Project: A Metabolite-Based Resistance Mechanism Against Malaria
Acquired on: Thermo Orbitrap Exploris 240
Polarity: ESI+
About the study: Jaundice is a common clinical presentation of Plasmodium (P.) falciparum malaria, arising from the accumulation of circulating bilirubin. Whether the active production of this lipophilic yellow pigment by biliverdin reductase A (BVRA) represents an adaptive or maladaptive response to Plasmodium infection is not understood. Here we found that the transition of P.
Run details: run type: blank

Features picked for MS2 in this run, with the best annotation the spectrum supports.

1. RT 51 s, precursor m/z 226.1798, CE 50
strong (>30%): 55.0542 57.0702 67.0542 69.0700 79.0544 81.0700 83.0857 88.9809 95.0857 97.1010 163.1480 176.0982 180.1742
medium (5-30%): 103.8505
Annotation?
Composition C13H24NO2+; not identified further.
Peak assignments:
- m/z 180.1742 C12H22N+
- m/z 163.1480 C12H19+
- m/z 97.1010 C7H13+
- m/z 95.0857 C7H11+
- m/z 83.0857 C6H11+
- m/z 81.0700 C6H9+
- m/z 79.0544 C6H7+
- m/z 69.0700 C5H9+
- m/z 67.0542 C5H7+
- m/z 57.0702 C4H9+
- m/z 55.0542 C4H7+

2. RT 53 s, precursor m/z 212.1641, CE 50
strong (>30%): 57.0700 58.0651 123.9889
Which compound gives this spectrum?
Composition C12H22NO2+; not identified further.
Peak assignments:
- m/z 58.0651 C3H8N+
- m/z 57.0700 C4H9+

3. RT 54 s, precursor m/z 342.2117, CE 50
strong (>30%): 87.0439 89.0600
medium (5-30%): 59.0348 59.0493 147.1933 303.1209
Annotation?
Composition C14H32NO8+; not identified further.
Peak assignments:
- m/z 89.0600 C4H9O2+
- m/z 87.0439 C4H7O2+
- m/z 59.0493 C3H7O+
Candidates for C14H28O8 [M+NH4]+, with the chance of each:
- formylmethyl hexaethylene glycol, O=CCOCCOCCOCCOCCOCCOCCO (13%)
- none of these (87%)

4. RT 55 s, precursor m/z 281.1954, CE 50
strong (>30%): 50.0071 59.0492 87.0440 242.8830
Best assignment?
Composition C13H29O6+; not identified further.
Peak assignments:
- m/z 87.0440 C4H7O2+
- m/z 59.0492 C3H7O+

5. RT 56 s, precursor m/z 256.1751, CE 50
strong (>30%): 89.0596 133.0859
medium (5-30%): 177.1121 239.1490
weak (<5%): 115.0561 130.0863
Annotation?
C10H22O6, seen as [M+NH4]+; assigned to pentaethylene glycol, OCCOCCOCCOCCOCCO.
Peak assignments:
- m/z 239.1490 C10H23O6+
- m/z 177.1121 C8H17O4+
- m/z 133.0859 C6H13O3+
- m/z 89.0596 C4H9O2+
Candidates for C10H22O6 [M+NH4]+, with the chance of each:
- pentaethylene glycol, OCCOCCOCCOCCOCCO (90%)
- none of these (10%)

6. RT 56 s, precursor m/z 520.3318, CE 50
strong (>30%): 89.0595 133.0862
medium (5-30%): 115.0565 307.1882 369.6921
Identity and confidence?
C22H46O12, seen as [M+NH4]+; assigned to undecaethylene glycol, OCCOCCOCCOCCOCCOCCOCCOCCOCCOCCOCCO.
Peak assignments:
- m/z 133.0862 C6H13O3+
- m/z 89.0595 C4H9O2+
Candidates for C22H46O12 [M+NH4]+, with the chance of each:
- undecaethylene glycol, OCCOCCOCCOCCOCCOCCOCCOCCOCCOCCOCCO (100%)
- none of these (0%)

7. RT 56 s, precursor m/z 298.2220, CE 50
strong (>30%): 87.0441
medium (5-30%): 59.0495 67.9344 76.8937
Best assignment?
Composition C13H32NO6+; not identified further. Another ion of the same compound would help confirm this.
Peak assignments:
- m/z 87.0441 C4H7O2+
- m/z 59.0495 C3H7O+

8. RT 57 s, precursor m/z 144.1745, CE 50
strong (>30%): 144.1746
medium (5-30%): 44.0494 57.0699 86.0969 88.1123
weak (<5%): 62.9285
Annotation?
Composition C9H22N+; not identified further.
Peak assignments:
- m/z 144.1746 C9H22N+ (precursor)
- m/z 88.1123 C5H14N+
- m/z 86.0969 C5H12N+
- m/z 57.0699 C4H9+
- m/z 44.0494 C2H6N+
Candidates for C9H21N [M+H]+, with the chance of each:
- N-butyl-N-methylbutan-1-amine, CCCCN(C)CCCC (15%)
- none of these (85%)

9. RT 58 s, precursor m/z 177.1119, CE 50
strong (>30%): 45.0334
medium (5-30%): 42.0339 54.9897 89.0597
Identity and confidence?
Composition C8H17O4+; not identified further. Possibly formed in the source.
Peak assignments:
- m/z 89.0597 C4H9O2+
- m/z 45.0334 C2H5O+

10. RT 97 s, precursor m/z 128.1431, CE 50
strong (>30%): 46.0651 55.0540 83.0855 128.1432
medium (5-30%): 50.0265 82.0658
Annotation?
Composition C8H18N+; not identified further.
Peak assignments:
- m/z 128.1432 C8H18N+ (precursor)
- m/z 83.0855 C6H11+
- m/z 55.0540 C4H7+
- m/z 46.0651 C2H8N+

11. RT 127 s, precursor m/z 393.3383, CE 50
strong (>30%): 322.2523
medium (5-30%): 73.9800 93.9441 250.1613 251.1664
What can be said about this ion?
Not annotated.

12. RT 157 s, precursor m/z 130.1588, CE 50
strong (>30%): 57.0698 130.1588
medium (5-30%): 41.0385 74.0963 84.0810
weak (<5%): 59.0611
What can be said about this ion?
Composition C8H20N+; not identified further.
Peak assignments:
- m/z 130.1588 C8H20N+ (precursor)
- m/z 74.0963 C4H12N+
- m/z 57.0698 C4H9+
- m/z 41.0385 C3H5+

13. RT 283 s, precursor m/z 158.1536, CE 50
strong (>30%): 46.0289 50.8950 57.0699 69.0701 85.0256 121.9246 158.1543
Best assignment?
C9H20NO+; most likely C9H19NO as [M+H]+. No structure assigned.
Peak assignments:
- m/z 158.1543 C9H20NO+ (precursor)
- m/z 69.0701 C5H9+
- m/z 57.0699 C4H9+
- m/z 46.0289 CH4NO+
Candidates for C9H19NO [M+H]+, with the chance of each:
- 1-Hydroxy-2,2,6,6-tetramethylpiperidine, CC1(C)CCCC(C)(C)N1O (27%)
- none of these (73%)

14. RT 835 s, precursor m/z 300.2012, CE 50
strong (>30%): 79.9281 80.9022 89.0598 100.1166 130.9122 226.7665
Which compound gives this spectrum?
Unassigned.

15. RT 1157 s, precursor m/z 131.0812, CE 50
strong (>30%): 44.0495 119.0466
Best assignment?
Composition C5H11N2O2+; not identified further. Another ion of the same compound would help confirm this.
Peak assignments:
- m/z 44.0495 C2H6N+

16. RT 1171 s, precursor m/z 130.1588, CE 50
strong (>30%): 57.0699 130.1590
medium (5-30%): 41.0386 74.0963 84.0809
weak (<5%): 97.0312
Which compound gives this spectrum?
Composition C8H20N+; not identified further.
Peak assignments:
- m/z 130.1590 C8H20N+ (precursor)
- m/z 74.0963 C4H12N+
- m/z 57.0699 C4H9+
- m/z 41.0386 C3H5+

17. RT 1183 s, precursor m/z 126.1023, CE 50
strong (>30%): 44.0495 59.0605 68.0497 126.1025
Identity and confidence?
Composition C6H12N3+; not identified further.
Peak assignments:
- m/z 126.1025 C6H12N3+ (precursor)
- m/z 68.0497 C4H6N+
- m/z 59.0605 C2H7N2+
- m/z 44.0495 C2H6N+
